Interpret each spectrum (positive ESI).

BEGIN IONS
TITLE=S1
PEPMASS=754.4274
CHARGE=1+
754.4289 100 C40H58F2N7O3S+ (precursor)
737.4047 6 C40H55F2N6O3S+ (loss of NH3)
736.4197 3 C40H56F2N7O2S+ (loss of H2O)
719.3966 2
717.6669 1
713.1263 1
685.9366 1
654.3328 2 C38H44F2N6S+•
653.3430 2 C35H47F2N6O2S+
648.4952 1
636.3185 10 C35H44F2N5O2S+
610.8141 1
608.3234 2
606.3268 1
561.8781 1
555.3150 2
554.3134 11
554.2518 2
551.5793 1
537.2859 2 C31H39F2N4S+
455.2206 1
454.1528 2 C25H24F2N2O2S+•
450.2944 1
405.3667 1 C23H50FN2S+
404.3651 2 C22H47FN3O2+
282.2543 4 C16H32N3O+
237.0309 1
149.0853 1 C4H13N4S+
137.0961 1 C9H13O+
131.0705 1 C6H11O3+
123.0804 2 C8H11O+
115.0755 1 C6H11O2+
113.0596 1 C6H9O2+
111.0804 1 C7H11O+
101.0597 2 C5H9O2+
END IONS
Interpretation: C40H58F2N7O3S+ fits the precursor and fragments; [M+H]+ of C40H57F2N7O3S. Structure not assigned. tR 5.6 min.

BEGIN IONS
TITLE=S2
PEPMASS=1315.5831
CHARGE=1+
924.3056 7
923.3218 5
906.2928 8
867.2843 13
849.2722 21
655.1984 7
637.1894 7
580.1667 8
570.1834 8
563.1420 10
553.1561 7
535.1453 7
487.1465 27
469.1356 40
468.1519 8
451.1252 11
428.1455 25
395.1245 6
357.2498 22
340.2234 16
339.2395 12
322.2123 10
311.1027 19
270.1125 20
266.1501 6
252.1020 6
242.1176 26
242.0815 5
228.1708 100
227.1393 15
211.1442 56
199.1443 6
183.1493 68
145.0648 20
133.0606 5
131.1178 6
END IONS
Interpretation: Not annotated. tR 5.8 min.

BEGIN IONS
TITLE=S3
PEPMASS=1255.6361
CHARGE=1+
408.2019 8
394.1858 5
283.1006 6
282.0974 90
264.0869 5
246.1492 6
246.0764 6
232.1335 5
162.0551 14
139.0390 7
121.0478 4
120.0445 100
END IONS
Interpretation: Unassigned. tR 5.4 min.

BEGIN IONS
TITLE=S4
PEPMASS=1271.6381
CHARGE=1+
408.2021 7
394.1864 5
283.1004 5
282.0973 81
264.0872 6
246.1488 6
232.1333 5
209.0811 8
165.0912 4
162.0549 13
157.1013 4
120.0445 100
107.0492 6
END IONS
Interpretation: No confident match or formula. tR 5.3 min.

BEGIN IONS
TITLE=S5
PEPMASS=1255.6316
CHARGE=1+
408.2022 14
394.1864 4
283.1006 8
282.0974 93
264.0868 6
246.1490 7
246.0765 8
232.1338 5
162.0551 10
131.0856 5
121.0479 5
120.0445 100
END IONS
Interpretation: Not annotated. tR 5.5 min.

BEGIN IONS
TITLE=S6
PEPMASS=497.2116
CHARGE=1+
283.0926 20 C12H15N2O6+
266.0854 5
265.0820 62 C12H13N2O5+
238.0908 5
237.0871 74 C11H13N2O4+
219.0767 5 C11H11N2O3+
215.1279 14 C11H19O4+
209.0922 14 C10H13N2O3+
182.0449 22 C8H8NO4+
165.0378 5
164.0343 100 C8H6NO3+
154.0499 4 C7H8NO3+
136.0394 18 C7H6NO2+
127.0754 79 C7H11O2+
120.0656 8 C4H10NO3+
113.0598 75 C6H9O2+
102.0550 24 C4H8NO2+
END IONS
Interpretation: Ion C23H33N2O10+, likely [M+H]+ of C23H32N2O10; structure open. Likely class: Benzene and substituted derivatives. Confidence 0.96. tR 5.4 min.

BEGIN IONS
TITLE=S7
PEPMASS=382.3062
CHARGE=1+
382.3066 100 C21H40N3O3+ (precursor)
365.2804 1 C21H37N2O3+ (loss of NH3)
326.2692 4 C19H36NO3+ (loss of C2H4N2)
315.2433 1 C20H31N2O+ (loss of CH9NO2)
308.2585 1 C19H34NO2+ (loss of C2H6N2O)
290.2469 1 C19H32NO+ (loss of C2H8N2O2)
283.2574 1
282.2541 15 C16H32N3O+
251.2118 3 C15H27N2O+
229.0862 1
226.2164 1 C14H28NO+
130.0499 1 C5H8NO3+
END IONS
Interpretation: Ion C21H40N3O3+, likely [M+H]+ of C21H39N3O3; structure open. Confidence 0.87. tR 5.1 min.

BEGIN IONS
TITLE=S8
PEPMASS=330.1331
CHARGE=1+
330.1336 12 C18H20NO5+ (precursor)
314.1105 10
313.1071 83 C18H17O5+ (loss of NH3)
312.1230 5 C18H18NO4+ (loss of H2O)
295.0965 15 C18H15O4+ (loss of H2O + NH3)
272.0999 6
271.0966 51 C16H15O4+ (loss of C2H5NO)
267.1017 12 C17H15O3+ (loss of CH5NO2)
255.0652 6 C15H11O4+ (loss of C3H9NO)
253.0860 28 C16H13O3+ (loss of C2H7NO2)
243.0653 4 C14H11O4+ (loss of C4H9NO)
230.0894 8
229.0860 100 C14H13O3+
END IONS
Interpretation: The ion is C18H20NO5+. Confidence 1.00. tR 5.3 min.

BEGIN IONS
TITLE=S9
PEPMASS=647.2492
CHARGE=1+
629.2382 38 C36H37O10+ (loss of H2O)
611.2292 19 C36H35O9+ (loss of 2 H2O)
587.1900 13 C33H31O10+ (loss of C3H8O)
586.2518 19
585.2485 100 C35H37O8+ (loss of CH2O3)
573.1749 16 C32H29O10+ (loss of C4H10O)
569.2174 20 C34H33O8+ (loss of C2H6O3)
567.2378 28 C35H35O7+ (loss of CH4O4)
559.2332 12 C33H35O8+ (loss of C3H4O3)
557.1808 62 C32H29O9+ (loss of C4H10O2)
543.2020 13 C32H31O8+
539.1698 41
529.1853 22 C31H29O8+
521.1591 18
517.1860 38 C30H29O8+
511.1739 12 C31H27O7+
497.1594 19 C30H25O7+
345.1334 18 C19H21O6+
331.1176 91 C18H19O6+
327.1225 12 C19H19O5+
313.1071 91 C18H17O5+
301.1435 35 C18H21O4+
295.0966 41 C18H15O4+
285.1120 13 C17H17O4+
273.0756 12 C15H13O5+
271.0966 29 C16H15O4+
271.0603 12 C15H11O5+
267.1018 23 C17H15O3+
253.0860 44 C16H13O3+
243.1018 13 C15H15O3+
241.0497 14 C14H9O4+
227.0703 19 C14H11O3+
225.0912 24 C15H13O2+
225.0547 12 C14H9O3+
215.0703 12 C13H11O3+
213.0546 15 C13H9O3+
END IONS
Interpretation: Ion C36H39O11+, likely [M+H]+ of C36H38O11; structure open. Confidence 0.92. tR 5.7 min.

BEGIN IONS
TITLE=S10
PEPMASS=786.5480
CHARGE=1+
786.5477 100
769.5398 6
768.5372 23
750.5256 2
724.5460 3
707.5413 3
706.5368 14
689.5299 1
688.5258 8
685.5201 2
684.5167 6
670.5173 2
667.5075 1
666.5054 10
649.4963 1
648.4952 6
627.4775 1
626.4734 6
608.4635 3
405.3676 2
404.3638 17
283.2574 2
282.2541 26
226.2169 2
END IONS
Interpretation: Unknown. tR 5.2 min.

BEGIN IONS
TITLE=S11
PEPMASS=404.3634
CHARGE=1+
404.3638 87 C25H46N3O+ (precursor)
282.2542 5 C16H32N3O+
147.0653 9
129.0546 7
121.0649 46 C8H9O+
106.0733 6
105.0700 100 C8H9+
END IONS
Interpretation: Tentative composition C25H46N3O+. Confidence 0.77. tR 5.5 min.

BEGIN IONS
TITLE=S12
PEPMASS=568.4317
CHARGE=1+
568.4324 100 C31H58N3O6+ (precursor)
551.4252 4
550.4214 24 C31H56N3O5+ (loss of H2O)
405.3672 4
404.3637 35 C25H46N3O+
283.2575 5
282.2541 61 C16H32N3O+
END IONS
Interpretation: Tentative composition C31H58N3O6+. Confidence 0.51. tR 5.6 min.

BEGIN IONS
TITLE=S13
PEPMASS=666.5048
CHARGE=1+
666.5056 100 C37H68N3O7+ (precursor)
649.4984 4
648.4951 24 C37H66N3O6+ (loss of H2O)
630.4849 2 C37H64N3O5+ (loss of 2 H2O)
405.3670 3
404.3637 26 C25H46N3O+
283.2575 2
282.2541 36 C16H32N3O+
END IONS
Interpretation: The ion is best explained as C37H68N3O7+. tR 5.4 min.

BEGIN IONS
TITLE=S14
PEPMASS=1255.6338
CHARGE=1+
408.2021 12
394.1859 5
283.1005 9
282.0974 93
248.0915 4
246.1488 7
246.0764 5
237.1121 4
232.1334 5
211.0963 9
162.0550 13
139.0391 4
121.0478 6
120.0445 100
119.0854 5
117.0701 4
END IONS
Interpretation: Unknown. tR 5.1 min.

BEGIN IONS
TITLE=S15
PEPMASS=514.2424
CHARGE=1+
496.2327 7 C28H34NO7+ (loss of H2O)
478.2220 23 C28H32NO6+ (loss of 2 H2O)
460.2125 10 C28H30NO5+ (loss of 3 H2O)
370.2015 34 C22H28NO4+
353.1935 9
352.1911 61 C22H26NO3+
342.0976 7 C18H16NO6+
324.0868 12 C18H14NO5+
317.1215 8
316.1181 100 C17H18NO5+
298.1075 78 C17H16NO4+
292.1176 8 C15H18NO5+
283.0922 7
274.1075 21 C15H16NO4+
265.0822 11
237.0871 11
216.0659 18 C12H10NO3+
205.1223 10 C13H17O2+
192.0655 9 C10H10NO3+
190.0863 42 C11H12NO2+
181.1225 12 C11H17O2+
179.1431 9 C12H19O+
166.0864 28 C9H12NO2+
164.0343 8 C8H6NO3+
163.1119 39 C11H15O+
161.1324 7 C12H17+
153.1274 6 C10H17O+
145.1012 10 C11H13+
135.1167 21 C10H15+
127.0753 18 C7H11O2+
123.0805 24 C8H11O+
123.0417 6
121.1012 34 C9H13+
119.0856 11 C9H11+
113.0596 10 C6H9O2+
107.0855 16 C8H11+
END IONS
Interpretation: Ion C28H36NO8+, likely [M+H]+ of C28H35NO8; structure open. Confidence 0.96. tR 5.4 min.
Structure candidates for C28H35NO8 [M+H]+, most likely first: CCC1C=CC(O)C(C)OC(=O)C(C)=CCC(=O)Nc2cc(O)cc3c2OC2(CC1)CC(=O)C(C)C3O2 10% | CCC1C=CC(C(C)O)OC(=O)C(C)=CCC(=O)Nc2cc(O)cc3c2OC2(CC1)CC(=O)C(C)C3O2 4% | other 86%

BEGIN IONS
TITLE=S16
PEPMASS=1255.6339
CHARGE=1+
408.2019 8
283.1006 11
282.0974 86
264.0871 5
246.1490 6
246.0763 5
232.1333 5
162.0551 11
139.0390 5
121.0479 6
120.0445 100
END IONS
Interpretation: No confident match or formula. tR 5.5 min.

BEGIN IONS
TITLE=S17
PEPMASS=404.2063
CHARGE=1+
282.2541 4
147.0652 9 C6H11O4+
129.0547 6 C6H9O3+
121.0648 44 C8H9O+
119.0492 4 C8H7O+
105.0700 100 C8H9+
END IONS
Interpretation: Ion C22H30NO6+, likely [M+NH4]+ of C22H26O6; structure open. Confidence 0.95. tR 5.5 min.
Structure candidates for C22H26O6 [M+NH4]+, most likely first: Cc1ccc(C2OC3COC(c4ccc(C)cc4)OC3C(C(O)CO)O2)cc1 47% | Cc1ccc(C2OCC(C(O)C(O)C3COC(c4ccc(C)cc4)O3)O2)cc1 9% | Cc1ccccc1C1OC2COC(c3ccccc3C)OC2C(C(O)CO)O1 4% | Cc1ccc(C2OCC(C3OC(c4ccc(C)cc4)OC3C(O)CO)O2)cc1 3% | other 37%

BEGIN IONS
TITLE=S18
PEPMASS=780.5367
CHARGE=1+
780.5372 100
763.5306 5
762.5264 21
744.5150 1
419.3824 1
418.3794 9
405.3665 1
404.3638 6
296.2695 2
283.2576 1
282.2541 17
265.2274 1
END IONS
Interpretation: Not annotated. tR 5.5 min.

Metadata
Mass spectrometer: Q Exactive
Study design: Culture extracts of about 100 Streptomyces strains grown on ISP-2 agar medium were profiled by untargeted LC-MS/MS to expand public MS/MS data on actinomycete natural products. The design is a survey of many strains, with no treatment comparison.
Preparation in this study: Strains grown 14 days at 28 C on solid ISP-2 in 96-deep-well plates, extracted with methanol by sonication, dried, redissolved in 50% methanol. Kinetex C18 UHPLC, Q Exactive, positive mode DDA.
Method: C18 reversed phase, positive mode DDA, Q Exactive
Run type: pooled QC
Dataset: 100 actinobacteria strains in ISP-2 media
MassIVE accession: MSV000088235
